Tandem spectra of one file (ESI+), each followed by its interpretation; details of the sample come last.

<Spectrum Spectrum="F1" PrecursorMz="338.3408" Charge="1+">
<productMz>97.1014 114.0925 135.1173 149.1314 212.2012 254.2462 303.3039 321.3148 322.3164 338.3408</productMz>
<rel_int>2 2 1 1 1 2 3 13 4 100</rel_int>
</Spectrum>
[M+H]+ of FA 22:1 amide, C22H43NO. tR 8.4 min.
Fragment ions: 97.1014: C7H13+; 114.0925: C6H12NO+; 135.1173: C10H15+; 149.1314: C11H17+; 212.2012: C13H26NO+; 254.2462: C16H32NO+ (loss of C6H12); 303.3039: C22H39+ (loss of H2O + NH3); 321.3148: C22H41O+ (loss of NH3); 338.3408: C22H44NO+ precursor

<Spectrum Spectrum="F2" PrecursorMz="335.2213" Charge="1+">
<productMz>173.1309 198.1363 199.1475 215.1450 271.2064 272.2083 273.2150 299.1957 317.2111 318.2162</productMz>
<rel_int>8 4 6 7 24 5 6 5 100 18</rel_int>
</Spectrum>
Ion C20H31O4+, likely [M+H]+ of C20H30O4; structure open. tR 5.0 min.
Fragment ions: 173.1309: C13H17+; 199.1475: C15H19+; 215.1450: C15H19O+; 271.2064: C19H27O+ (loss of CH2O2 + H2O); 317.2111: C20H29O3+ (loss of H2O)

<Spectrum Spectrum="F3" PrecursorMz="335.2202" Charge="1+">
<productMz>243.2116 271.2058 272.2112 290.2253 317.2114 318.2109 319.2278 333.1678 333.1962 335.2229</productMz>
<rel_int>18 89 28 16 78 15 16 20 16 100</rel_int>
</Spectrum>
The ion is C20H31O4+. tR 4.9 min.
Fragment ions: 243.2116: C18H27+ (loss of C2H4O4); 271.2058: C19H27O+ (loss of CH2O2 + H2O); 317.2114: C20H29O3+ (loss of H2O); 335.2229: C20H31O4+ precursor

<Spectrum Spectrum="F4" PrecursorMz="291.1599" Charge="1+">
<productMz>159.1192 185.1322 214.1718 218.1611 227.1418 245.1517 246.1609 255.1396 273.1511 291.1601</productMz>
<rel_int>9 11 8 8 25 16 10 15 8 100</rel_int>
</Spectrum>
The ion is C17H23O4+. tR 3.7 min.
Fragment ions: 185.1322: C14H17+; 227.1418: C16H19O+ (loss of CH2O2 + H2O); 245.1517: C16H21O2+ (loss of CH2O2); 255.1396: C17H19O2+ (loss of 2 H2O); 273.1511: C17H21O3+ (loss of H2O); 291.1601: C17H23O4+ precursor

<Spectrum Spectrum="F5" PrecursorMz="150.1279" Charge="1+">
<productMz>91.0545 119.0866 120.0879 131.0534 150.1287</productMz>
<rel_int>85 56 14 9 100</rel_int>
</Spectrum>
The ion is C10H16N+. Likely class: Benzene and substituted derivatives. tR 3.6 min.
Fragment ions: 91.0545: C7H7+ (loss of C3H9N); 119.0866: C9H11+ (loss of CH5N); 150.1287: C10H16N+ precursor

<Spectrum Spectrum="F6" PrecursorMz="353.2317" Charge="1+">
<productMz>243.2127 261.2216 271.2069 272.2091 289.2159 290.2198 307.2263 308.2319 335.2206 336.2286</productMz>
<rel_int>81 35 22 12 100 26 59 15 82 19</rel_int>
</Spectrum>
The ion is C20H33O5+. tR 4.5 min.
Fragment ions: 243.2127: C18H27+; 261.2216: C18H29O+ (loss of C2H4O4); 271.2069: C19H27O+ (loss of CH6O4); 289.2159: C19H29O2+ (loss of CH2O2 + H2O); 307.2263: C19H31O3+ (loss of CH2O2); 335.2206: C20H31O4+ (loss of H2O)

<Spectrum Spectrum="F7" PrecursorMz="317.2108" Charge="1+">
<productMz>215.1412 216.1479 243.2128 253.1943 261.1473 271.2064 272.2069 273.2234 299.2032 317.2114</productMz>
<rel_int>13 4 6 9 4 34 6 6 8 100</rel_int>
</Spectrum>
The ion is C20H29O3+. tR 5.0 min.
Fragment ions: 215.1412: C15H19O+; 243.2128: C18H27+ (loss of C2H2O3); 253.1943: C19H25+ (loss of CH2O2 + H2O); 261.1473: C16H21O3+ (loss of C4H8); 271.2064: C19H27O+ (loss of CH2O2); 273.2234: C19H29O+ (loss of CO2); 299.2032: C20H27O2+ (loss of H2O); 317.2114: C20H29O3+ precursor

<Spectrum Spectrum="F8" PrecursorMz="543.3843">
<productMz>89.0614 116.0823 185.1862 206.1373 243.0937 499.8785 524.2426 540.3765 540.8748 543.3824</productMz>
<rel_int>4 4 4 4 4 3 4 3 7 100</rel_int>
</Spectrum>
No confident match or formula. tR 7.7 min.

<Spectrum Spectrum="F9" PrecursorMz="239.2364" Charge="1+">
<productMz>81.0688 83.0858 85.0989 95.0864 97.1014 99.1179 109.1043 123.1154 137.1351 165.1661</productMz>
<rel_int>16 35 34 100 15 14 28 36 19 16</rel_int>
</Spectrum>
The ion is C16H31O+. Likely class: Fatty Acyls. tR 7.7 min.
Fragment ions: 81.0688: C6H9+; 83.0858: C6H11+; 95.0864: C7H11+; 97.1014: C7H13+; 99.1179: C7H15+; 123.1154: C9H15+

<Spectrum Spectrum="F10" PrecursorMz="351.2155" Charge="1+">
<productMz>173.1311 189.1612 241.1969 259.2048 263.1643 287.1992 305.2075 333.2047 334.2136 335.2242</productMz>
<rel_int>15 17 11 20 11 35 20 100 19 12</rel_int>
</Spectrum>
The ion is C20H31O5+. tR 4.6 min.
Fragment ions: 173.1311: C13H17+; 241.1969: C18H25+; 259.2048: C18H27O+ (loss of C2H4O4); 263.1643: C16H23O3+ (loss of C4H8O2); 287.1992: C19H27O2+ (loss of CH2O2 + H2O); 305.2075: C19H29O3+ (loss of CH2O2); 333.2047: C20H29O4+ (loss of H2O)

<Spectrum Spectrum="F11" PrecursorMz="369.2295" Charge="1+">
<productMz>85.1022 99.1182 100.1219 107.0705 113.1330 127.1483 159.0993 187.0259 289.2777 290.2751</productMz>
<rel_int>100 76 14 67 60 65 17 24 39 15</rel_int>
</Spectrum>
Ion C17H37O6S+, likely [M+H]+ of C17H36O6S; structure open. Likely class: Organic sulfuric acids and derivatives. tR 5.9 min.
Ranked candidates for C17H36O6S [M+H]+: 2-(2-tridecoxyethoxy)ethyl hydrogen sulfate, CCCCCCCCCCCCCOCCOCCOS(=O)(=O)O: 27%; 2-(2-tridecan-2-yloxyethoxy)ethyl hydrogen sulfate, CCCCCCCCCCCC(C)OCCOCCOS(=O)(=O)O: 7%; something else: 66%
Fragment ions: 85.1022: C6H13+; 99.1182: C7H15+; 107.0705: C4H11O3+; 113.1330: C8H17+; 127.1483: C9H19+; 187.0259: C4H11O6S+

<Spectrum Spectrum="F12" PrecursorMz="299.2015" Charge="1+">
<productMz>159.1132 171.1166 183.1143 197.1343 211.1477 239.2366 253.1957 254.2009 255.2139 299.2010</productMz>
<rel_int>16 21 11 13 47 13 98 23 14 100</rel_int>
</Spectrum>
The ion is C20H27O2+. tR 5.3 min.
Fragment ions: 171.1166: C13H15+; 197.1343: C15H17+; 211.1477: C16H19+ (loss of C4H8O2); 253.1957: C19H25+ (loss of CH2O2); 299.2010: C20H27O2+ precursor

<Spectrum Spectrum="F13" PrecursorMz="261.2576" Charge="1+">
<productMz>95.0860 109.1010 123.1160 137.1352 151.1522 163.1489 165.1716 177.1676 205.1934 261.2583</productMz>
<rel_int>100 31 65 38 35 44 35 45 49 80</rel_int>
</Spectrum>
The ion is C19H33+. tR 7.5 min.
Fragment ions: 95.0860: C7H11+; 109.1010: C8H13+; 123.1160: C9H15+; 163.1489: C12H19+ (loss of C7H14); 205.1934: C15H25+ (loss of C4H8); 261.2583: C19H33+ precursor

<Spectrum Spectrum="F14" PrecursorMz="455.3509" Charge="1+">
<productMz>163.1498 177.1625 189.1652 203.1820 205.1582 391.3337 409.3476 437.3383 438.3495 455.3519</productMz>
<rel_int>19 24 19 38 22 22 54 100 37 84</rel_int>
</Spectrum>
The ion is C30H47O3+. Likely class: Prenol lipids. tR 7.5 min.
Ranked candidates: Hederagenin, CC1(C)CCC2(C(=O)O)CCC3(C)C(=CCC4C5(C)CCC(O)C(C)(CO)C5CCC43C)C2C1 as [M+H-H2O]+: 25%; Betulonic acid, C=C(C)C1CCC2(C(=O)O)CCC3(C)C(CCC4C5(C)CCC(=O)C(C)(C)C5CCC43C)C12 as [M+H]+: 13%; oleanonic acid, CC1(C)CCC2(C(=O)O)CCC3(C)C(=CCC4C5(C)CCC(=O)C(C)(C)C5CCC43C)C2C1 as [M+H]+: 4%; something else: 58%
Fragment ions: 163.1498: C12H19+; 177.1625: C13H21+; 189.1652: C14H21+; 205.1582: C14H21O+; 391.3337: C29H43+ (loss of CH2O2 + H2O); 409.3476: C29H45O+ (loss of CH2O2); 437.3383: C30H45O2+ (loss of H2O); 455.3519: C30H47O3+ precursor

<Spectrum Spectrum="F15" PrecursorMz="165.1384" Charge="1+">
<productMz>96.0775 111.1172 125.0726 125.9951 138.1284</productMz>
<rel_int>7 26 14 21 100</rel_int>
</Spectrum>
Ion C10H17N2+, likely [M+H]+ of C10H16N2; structure open. tR 4.3 min.
Ranked candidates for C10H16N2 [M+H]+: 2,5-diisocyano-2,4-dimethylhexane, [C-]#[N+]C(C)C(C)CC(C)(C)[N+]#[C-]: 15%; 1-isocyano-4-(isocyanomethyl)heptane, [C-]#[N+]CCCC(CCC)C[N+]#[C-]: 4%; 2,5-diisocyano-2,5-dimethylhexane, [C-]#[N+]C(C)(C)CCC(C)(C)[N+]#[C-]: 3%; something else: 78%
Fragment ions: 111.1172: C8H15+ (loss of C2H2N2); 138.1284: C9H16N+ (loss of HCN)

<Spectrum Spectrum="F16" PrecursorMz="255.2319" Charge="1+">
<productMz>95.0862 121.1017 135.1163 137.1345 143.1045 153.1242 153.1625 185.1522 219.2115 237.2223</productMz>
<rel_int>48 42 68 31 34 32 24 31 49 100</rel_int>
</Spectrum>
The ion is C16H31O2+. tR 7.2 min.
Fragment ions: 95.0862: C7H11+; 121.1017: C9H13+; 135.1163: C10H15+; 153.1625: C11H21+; 185.1522: C11H21O2+ (loss of C5H10); 219.2115: C16H27+ (loss of 2 H2O); 237.2223: C16H29O+ (loss of H2O)

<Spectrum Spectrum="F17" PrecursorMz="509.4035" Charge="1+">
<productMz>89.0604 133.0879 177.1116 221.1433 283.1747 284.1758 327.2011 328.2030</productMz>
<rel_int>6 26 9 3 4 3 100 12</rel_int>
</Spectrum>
The ion is C27H57O8+. Another ion of the same compound would help confirm this. tR 6.9 min.
Fragment ions: 283.1747: C12H27O7+; 327.2011: C14H31O8+

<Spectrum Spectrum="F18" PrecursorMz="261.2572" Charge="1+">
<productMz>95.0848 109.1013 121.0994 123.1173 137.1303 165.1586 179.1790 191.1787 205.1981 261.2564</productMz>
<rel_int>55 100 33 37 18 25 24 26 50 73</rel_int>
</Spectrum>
The ion is C19H33+. tR 7.6 min.
Fragment ions: 95.0848: C7H11+; 109.1013: C8H13+; 121.0994: C9H13+; 123.1173: C9H15+; 179.1790: C13H23+ (loss of C6H10); 191.1787: C14H23+ (loss of C5H10); 261.2564: C19H33+ precursor

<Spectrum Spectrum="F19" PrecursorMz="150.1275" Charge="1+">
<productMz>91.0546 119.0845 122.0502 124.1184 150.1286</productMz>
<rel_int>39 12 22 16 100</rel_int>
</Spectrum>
The ion is C10H16N+. Likely class: Benzene and substituted derivatives. tR 3.8 min.
Fragment ions: 91.0546: C7H7+ (loss of C3H9N); 119.0845: C9H11+ (loss of CH5N); 150.1286: C10H16N+ precursor

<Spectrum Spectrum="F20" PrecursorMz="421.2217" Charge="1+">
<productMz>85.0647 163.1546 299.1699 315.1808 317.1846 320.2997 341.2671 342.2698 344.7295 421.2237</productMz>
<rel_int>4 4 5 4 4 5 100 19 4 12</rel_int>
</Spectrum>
Ion C18H38NaO7S+, likely [M+Na]+ of C18H38O7S; structure open. Likely class: Organic sulfuric acids and derivatives. tR 5.7 min.
Ranked candidates for C18H38O7S [M+Na]+: 2-[2-(2-dodecoxyethoxy)ethoxy]ethyl hydrogen sulfate, CCCCCCCCCCCCOCCOCCOCCOS(=O)(=O)O: 46%; something else: 54%
Fragment ions: 299.1699: C16H27O3S+; 341.2671: C18H38NaO4+ (loss of SO3); 421.2237: C18H38NaO7S+ precursor

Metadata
Organism or sample type: Homo sapiens
Mass spectrometer: maXis
Preparation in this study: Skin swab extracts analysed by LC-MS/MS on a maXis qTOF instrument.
Sample metadata: material: skin swab extract
Project: skin swabs
